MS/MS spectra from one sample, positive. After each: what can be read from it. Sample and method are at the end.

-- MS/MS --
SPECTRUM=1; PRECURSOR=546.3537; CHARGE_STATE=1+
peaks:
104.106(15) <C5H14NO+>
124.999(5) <C2H6O4P+>
146.980(5)
184.072(100)
185.075(6)
339.287(2)
528.343(3)
546.352(14) <C28H53NO7P+ (precursor)>
ID: C28H53NO7P+; most likely C28H52NO7P as [M+H]+. No structure assigned. Likely class: Glycerophospholipids. Eluted at 6.0 min.

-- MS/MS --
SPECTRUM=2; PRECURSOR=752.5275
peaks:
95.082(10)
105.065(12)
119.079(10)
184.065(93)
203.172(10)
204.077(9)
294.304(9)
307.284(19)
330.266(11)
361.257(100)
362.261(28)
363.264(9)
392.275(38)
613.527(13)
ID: Unknown. Eluted at 9.6 min.

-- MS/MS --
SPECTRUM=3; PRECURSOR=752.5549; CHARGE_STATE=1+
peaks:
95.085(13) <C7H11+>
107.084(16) <C8H11+>
145.099(11) <C11H13+>
175.146(10)
184.074(54)
185.076(12)
203.177(21) <C15H23+>
269.229(11)
307.301(22)
361.272(100) <C23H37O3+>
362.276(24)
392.290(29) <C20H43NO4P+>
393.290(13)
613.550(13) <C41H73O3+>
ID: The ion is C43H79NO7P+. Likely class: Glycerophospholipids. Eluted at 7.9 min.

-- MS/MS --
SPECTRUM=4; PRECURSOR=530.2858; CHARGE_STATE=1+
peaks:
103.039(25) <C4H7O3+>
105.070(11) <C8H9+>
119.085(17) <C9H11+>
131.084(16) <C10H11+>
133.100(15) <C10H13+>
145.100(12) <C11H13+>
147.115(11) <C11H15+>
157.048(43) <C7H9O4+>
203.178(34) <C15H23+>
225.110(9) <C12H17O4+>
269.225(15) <C20H29+>
330.276(17) <C22H36NO+>
389.267(100) <C24H37O4+>
390.270(23)
ID: C26H45NO8P+; most likely C26H44NO8P as [M+H]+. No structure assigned. Likely class: Glycerophospholipids. Eluted at 6.0 min.
Possible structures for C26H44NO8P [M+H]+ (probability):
- CCCCCC=CCC=CCC=CCC=CCCCC(=O)OCC(COP(=O)(O)OCCN)OC=O (in silico), p=0.07
- CCCCCC=CCC=CCC=CCC=CCCCC(=O)OC(COC=O)COP(=O)(O)OCCN (in silico), p=0.06
- something else, p=0.87

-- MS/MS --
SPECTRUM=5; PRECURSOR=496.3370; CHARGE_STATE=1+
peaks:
104.107(16) <C5H14NO+>
105.109(3)
125.000(7) <C2H6O4P+>
126.004(3)
166.064(5) <C12H8N+>
184.072(100)
185.076(5)
186.078(3)
240.102(3)
258.108(4)
292.295(10)
313.276(5)
478.326(6) <C24H49NO6P+ loss of H2O>
496.338(19) <C24H51NO7P+ (precursor)>
ID: Fragments are those of a lysophosphatidylcholine. Mass fits LPC 16:0, C24H50NO7P, as [M+H]+. Eluted at 6.3 min.

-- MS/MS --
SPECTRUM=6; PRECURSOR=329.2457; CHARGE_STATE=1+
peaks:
91.053(41) <C7H7+>
105.069(52) <C8H9+>
119.085(58) <C9H11+>
121.100(35) <C9H13+>
131.084(100) <C10H11+>
133.100(64) <C10H13+>
143.084(36) <C11H11+>
145.100(95) <C11H13+>
147.116(62) <C11H15+>
159.115(58)
171.115(36)
173.130(68)
201.161(41) <C15H21+>
329.245(65) <C22H33O2+ (precursor)>
ID: The ion is C22H33O2+. Eluted at 8.5 min.

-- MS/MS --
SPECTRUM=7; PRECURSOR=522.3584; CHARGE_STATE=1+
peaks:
104.107(32) <C5H14NO+>
125.000(12) <C2H6O4P+>
166.062(3)
184.075(100)
185.076(10)
258.109(4) <C8H21NO6P+>
339.288(6) <C21H39O3+>
504.344(7) <C26H51NO6P+ loss of H2O>
522.356(25) <C26H53NO7P+ (precursor)>
ID: The ion is C26H53NO7P+. Likely class: Glycerophospholipids. Eluted at 6.2 min.

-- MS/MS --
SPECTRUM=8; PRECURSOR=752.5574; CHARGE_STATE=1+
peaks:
95.086(10) <C7H11+>
119.088(12)
133.099(11)
184.073(37)
203.179(18) <C15H23+>
294.315(22) <C20H40N+>
307.299(16) <C21H39O+>
361.272(100) <C23H37O3+>
362.277(22)
392.290(34) <C20H43NO4P+>
393.293(11)
573.415(10)
611.534(19) <C41H71O3+>
612.541(12) <C37H75NO3P+>
ID: The ion is C43H79NO7P+. Likely class: Glycerophospholipids. Eluted at 8.5 min.

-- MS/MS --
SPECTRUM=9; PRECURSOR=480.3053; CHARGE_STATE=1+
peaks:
98.982(2)
104.106(5) <C5H14NO+>
121.099(2)
135.115(3)
155.008(4)
173.019(3)
184.070(7)
265.248(3)
308.290(14)
309.293(3)
339.286(100) <C21H39O3+>
340.288(17)
341.291(3)
ID: The ion is C23H47NO7P+. Likely class: Glycerophospholipids. Eluted at 6.1 min.

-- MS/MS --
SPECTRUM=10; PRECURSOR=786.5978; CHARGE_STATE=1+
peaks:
124.999(5) <C2H6O4P+>
184.074(100)
185.075(13)
786.596(14) <C44H85NO8P+ (precursor)>
ID: The ion is C44H85NO8P+. Likely class: Glycerophospholipids. Eluted at 9.1 min.

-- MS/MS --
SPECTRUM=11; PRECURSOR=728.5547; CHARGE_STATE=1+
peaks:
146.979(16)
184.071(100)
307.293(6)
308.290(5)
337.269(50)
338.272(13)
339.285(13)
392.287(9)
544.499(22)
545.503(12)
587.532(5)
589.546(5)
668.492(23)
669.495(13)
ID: The ion is C41H79NO7P+. Likely class: Glycerophospholipids. Eluted at 11.2 min.

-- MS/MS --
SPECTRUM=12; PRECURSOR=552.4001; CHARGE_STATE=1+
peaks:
104.107(19) <C5H14NO+>
124.998(6) <C2H6O4P+>
184.072(100)
185.075(6)
285.954(2)
369.334(6) <C23H45O3+>
534.389(7) <C28H57NO6P+ loss of H2O>
552.400(25) <C28H59NO7P+ (precursor)>
ID: Lipid: LPC 20:0 (C28H58NO7P, [M+H]+). Eluted at 7.7 min.

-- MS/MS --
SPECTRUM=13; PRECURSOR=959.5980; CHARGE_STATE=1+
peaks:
155.007(2)
184.070(2)
216.061(5) <C5H15NO6P+>
308.290(5)
339.285(76) <C21H39O3+>
340.288(14)
419.249(7)
462.292(22)
463.295(6)
480.303(100)
481.306(21)
482.309(3)
522.349(9)
523.350(3)
ID: The ion is C46H93N2O14P2+. Likely class: Glycerophospholipids. Eluted at 6.1 min.

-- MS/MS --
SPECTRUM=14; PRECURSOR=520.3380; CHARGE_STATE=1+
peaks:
98.984(2)
104.106(16) <C5H14NO+>
124.999(9) <C2H6O4P+>
166.063(4)
184.072(100)
185.076(5)
258.106(5)
265.250(2)
313.272(3)
337.268(3)
339.286(13) <C21H39O3+>
502.324(4)
503.329(2)
520.337(17) <C26H51NO7P+ (precursor)>
ID: [M+H]+ of LPC 18:2, C26H50NO7P (rule-based lipid annotation). Eluted at 5.8 min.

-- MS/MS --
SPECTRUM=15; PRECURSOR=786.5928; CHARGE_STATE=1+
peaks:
124.998(4) <C2H6O4P+>
184.072(100)
185.074(11)
786.590(10) <C44H85NO8P+ (precursor)>
ID: The ion is C44H85NO8P+. Likely class: Glycerophospholipids. Eluted at 10.1 min.

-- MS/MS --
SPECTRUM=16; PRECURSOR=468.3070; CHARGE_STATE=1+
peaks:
155.009(5) <C3H8O5P+>
173.019(3)
253.253(2)
271.259(2)
296.293(16) <C19H38NO+>
297.296(3)
327.288(100) <C20H39O3+>
328.291(22)
407.255(2)
ID: LPE 17:0, C22H46NO7P, [M+H]+; lysophosphatidylethanolamine by its class-specific fragments. Eluted at 6.3 min.

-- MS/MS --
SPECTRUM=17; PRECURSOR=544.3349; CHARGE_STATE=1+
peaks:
104.106(18) <C5H14NO+>
124.999(7)
146.983(4) <C4H4O4P+>
166.061(4)
184.073(100)
185.073(6)
258.109(5)
339.288(10) <C21H39O3+>
441.234(4) <C21H39NaO6P+>
459.242(5)
475.212(6)
476.227(4)
528.341(5)
544.335(3) <C26H52NNaO7P+ (precursor)>
ID: The ion is C26H52NNaO7P+. Likely class: Glycerophospholipids. Eluted at 6.1 min.

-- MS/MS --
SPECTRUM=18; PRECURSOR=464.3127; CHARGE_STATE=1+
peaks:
98.984(3)
155.009(8) <C3H8O5P+>
292.299(100) <C20H38N+>
293.301(19)
294.306(2)
310.309(31) <C20H40NO+>
311.312(7)
390.275(9) <C20H41NO4P+ loss of C3H6O2>
391.277(2)
446.300(7) <C23H45NO5P+ loss of H2O>
447.303(2)
464.311(12) <C23H47NO6P+ (precursor)>
ID: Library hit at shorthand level: LPE O-18:2 | C23H46NO6P | [M+H]+. Class: ether lysophosphatidylethanolamine. Eluted at 6.4 min.

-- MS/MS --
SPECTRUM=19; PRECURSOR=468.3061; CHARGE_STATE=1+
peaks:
104.106(19) <C5H14NO+>
124.999(11) <C2H6O4P+>
184.072(100)
185.075(6)
258.108(2)
285.241(6) <C17H33O3+>
450.297(4) <C22H45NO6P+ loss of H2O>
468.307(11) <C22H47NO7P+ (precursor)>
ID: Level 3: LPC 14:0 | C22H46NO7P | [M+H]+. Eluted at 5.0 min.

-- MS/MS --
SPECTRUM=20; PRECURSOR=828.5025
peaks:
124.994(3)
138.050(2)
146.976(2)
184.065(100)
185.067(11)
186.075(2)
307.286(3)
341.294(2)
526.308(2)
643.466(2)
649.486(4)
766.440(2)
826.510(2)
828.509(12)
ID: Not annotated. Eluted at 9.6 min.

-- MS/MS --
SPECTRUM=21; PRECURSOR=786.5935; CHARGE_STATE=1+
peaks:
159.077(6)
163.152(6)
168.037(7)
184.072(100)
185.073(8)
189.168(7)
344.074(5)
524.372(6) <C26H55NO7P+>
603.540(16)
603.654(6)
604.524(6)
605.545(13) <C39H73O4+>
784.571(6)
786.587(11)
ID: Fragments are those of a phosphatidylcholine. Mass fits PC 36:2, C44H84NO8P, as [M+H]+. Eluted at 4.0 min.

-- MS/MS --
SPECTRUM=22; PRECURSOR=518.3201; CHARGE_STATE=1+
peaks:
104.107(20) <C5H14NO+>
124.999(9)
146.980(41) <C2H5NaO4P+>
166.065(4)
184.072(100)
185.077(7)
257.246(5) <C16H33O2+>
313.271(44) <C19H37O3+>
314.275(10)
337.272(5)
459.246(22) <C21H41NaO7P+ loss of C3H9N>
460.253(5)
502.329(5)
518.316(7) <C24H50NNaO7P+ (precursor)>
ID: The ion is C24H50NNaO7P+. Likely class: Glycerophospholipids. Eluted at 5.8 min.

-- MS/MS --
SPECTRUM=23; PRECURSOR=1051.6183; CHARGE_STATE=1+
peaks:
106.049(6) <C3H8NO3+>
155.009(7) <C3H8O5P+>
173.020(3)
260.051(5) <C6H15NO8P+>
341.304(100)
342.307(17)
343.309(2)
354.298(7) <C21H40NO3+>
421.270(28)
422.273(6)
508.302(19)
509.305(6)
526.313(47)
527.315(10)
ID: The ion is C48H97N2O18P2+. Likely class: Glycerophospholipids. Eluted at 6.5 min.

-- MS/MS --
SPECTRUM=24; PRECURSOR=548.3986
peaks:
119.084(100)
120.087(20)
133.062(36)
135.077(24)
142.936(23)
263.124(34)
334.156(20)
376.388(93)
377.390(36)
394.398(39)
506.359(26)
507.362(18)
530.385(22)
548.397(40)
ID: Not annotated. Eluted at 9.1 min.

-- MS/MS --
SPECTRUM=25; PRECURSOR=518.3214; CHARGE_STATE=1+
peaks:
104.106(19) <C5H14NO+>
105.109(2)
124.999(9) <C2H6O4P+>
126.003(2)
166.061(3)
184.072(100)
185.073(7)
186.076(2)
258.107(4)
264.273(3)
335.253(4)
500.312(2)
518.320(15) <C26H49NO7P+ (precursor)>
ID: Level 3: LPC 18:3 | C26H48NO7P | [M+H]+. Eluted at 5.2 min.

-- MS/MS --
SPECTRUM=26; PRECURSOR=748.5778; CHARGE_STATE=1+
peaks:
119.085(3)
124.997(4)
168.065(3)
184.071(100)
185.074(12)
189.163(4)
203.174(6)
294.310(4)
307.299(3)
330.272(4)
361.269(20) <C23H37O3+>
392.289(6) <C20H43NO4P+>
604.536(9) <C35H75NO4P+>
748.573(6) <C41H83NO8P+ (precursor)>
ID: Lipid: PC 33:0 (C41H82NO8P, [M+H]+). Eluted at 10.0 min.

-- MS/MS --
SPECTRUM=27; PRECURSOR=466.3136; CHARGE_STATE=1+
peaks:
133.100(17) <C10H13+>
157.100(21) <C12H13+>
158.080(24) <C7H12NO3+>
199.147(52) <C15H19+>
209.131(42) <C16H17+>
213.163(17) <C16H21+>
227.141(48) <C16H19O+>
227.178(22) <C17H23+>
241.194(30) <C18H25+>
293.222(18)
319.239(52) <C24H31+>
337.250(79) <C24H33O+>
412.282(100) <C26H38NO3+ loss of 3 H2O>
413.287(25)
ID: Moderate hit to glycocholic acid, CC(CCC(O)=NCC(=O)O)C1CCC2C3C(O)CC4CC(O)CCC4(C)C3CC(O)C12C; C26H43NO6 as [M+H]+. The formula is firmer than the structure. (Lipids and lipid-like molecules > Steroids and steroid derivatives). Eluted at 3.5 min.

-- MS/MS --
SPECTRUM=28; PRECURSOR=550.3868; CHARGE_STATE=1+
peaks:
104.107(18) <C5H14NO+>
124.999(4)
184.073(100)
185.076(5)
258.109(3)
367.320(3)
532.375(4)
550.385(21) <C28H57NO7P+ (precursor)>
ID: [M+H]+ of LPC 20:1, C28H56NO7P (rule-based lipid annotation). Eluted at 7.0 min.

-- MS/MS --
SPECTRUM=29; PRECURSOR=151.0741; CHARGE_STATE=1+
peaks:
56.928(4)
91.000(3)
91.054(96) <C7H7+ loss of C2H4O2>
92.058(19)
92.904(4)
93.102(3)
103.053(40) <C8H7+ loss of CH4O2>
104.061(4)
105.014(5)
105.070(100) <C8H9+ loss of CH2O2>
106.074(10)
107.085(31) <C8H11+ loss of CO2>
108.087(4)
133.066(14)
ID: C9H11O2+; most likely C9H10O2 as [M+H]+. No structure assigned. Likely class: Benzene and substituted derivatives. Eluted at 3.4 min.
Possible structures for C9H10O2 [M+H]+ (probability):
- 3,5-dimethylbenzoic acid, Cc1cc(C)cc(C(=O)O)c1, p=0.12
- 3,4-Dimethylbenzoic acid, Cc1ccc(C(=O)O)cc1C, p=0.05
- 2,4-dimethylbenzoic acid, Cc1ccc(C(=O)O)c(C)c1, p=0.04
- something else, p=0.79

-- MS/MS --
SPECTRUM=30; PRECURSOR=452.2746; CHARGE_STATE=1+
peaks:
135.117(9) <C10H15+>
155.009(22) <C3H8O5P+>
163.016(9)
163.111(12) <C11H15O+>
184.069(10)
198.050(10) <C5H13NO5P+>
237.144(9)
237.217(14)
280.262(17) <C18H34NO+>
282.278(19) <C18H36NO+>
290.974(9)
311.257(100) <C19H35O3+>
312.260(35)
393.240(11) <C19H38O6P+ loss of C2H5NO>
ID: The ion is C21H43NO7P+. Likely class: Glycerophospholipids. Eluted at 5.3 min.

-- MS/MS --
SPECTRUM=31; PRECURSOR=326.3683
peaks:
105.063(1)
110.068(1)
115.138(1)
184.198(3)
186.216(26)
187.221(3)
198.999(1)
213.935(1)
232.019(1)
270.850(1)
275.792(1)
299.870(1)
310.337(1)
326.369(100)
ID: Unassigned. Eluted at 7.8 min.

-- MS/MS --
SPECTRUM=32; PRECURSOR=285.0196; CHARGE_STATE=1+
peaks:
92.049(15) <C6H6N+>
108.044(100) <C6H6NO+>
109.047(4)
130.016(15) <C4H5ClN3+>
132.013(6)
156.011(97) <C6H6NO2S+>
157.013(8)
158.008(3)
184.073(2)
219.041(2)
285.018(3) <C10H10ClN4O2S+ (precursor)>
ID: Sulfachloropyridazine, Nc1ccc(S(=O)(=O)Nc2ccc(Cl)nn2)cc1 or a close isomer (C10H9ClN4O2S, [M+H]+). Likely class: Benzene and substituted derivatives. Eluted at 2.7 min.
Possible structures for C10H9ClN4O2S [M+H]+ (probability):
- Sulfachloropyridazine, Nc1ccc(S(=O)(=O)Nc2ccc(Cl)nn2)cc1, p=0.45
- Sulfaclozine, Nc1ccc(S(=O)(=O)Nc2cncc(Cl)n2)cc1, p=0.04
- something else, p=0.51

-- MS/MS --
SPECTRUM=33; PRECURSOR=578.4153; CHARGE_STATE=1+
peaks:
95.086(4)
98.986(3)
104.107(18) <C5H14NO+>
124.998(8) <C2H6O4P+>
184.072(100)
185.075(7)
321.319(2)
395.350(10) <C25H47O3+>
396.349(4)
506.358(2)
560.400(7) <C30H59NO6P+ loss of H2O>
561.419(4)
562.405(2)
578.417(24) <C30H61NO7P+ (precursor)>
ID: Lipid: LPC 22:1 (C30H60NO7P, [M+H]+). Eluted at 7.9 min.

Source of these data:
Source: Homo sapiens
MS platform: maXis
Preparation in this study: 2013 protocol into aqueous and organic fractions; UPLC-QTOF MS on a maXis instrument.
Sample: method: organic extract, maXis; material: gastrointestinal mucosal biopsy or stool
Data set: Human dataset
Keywords: Human, Gastrointestinal tract
Repository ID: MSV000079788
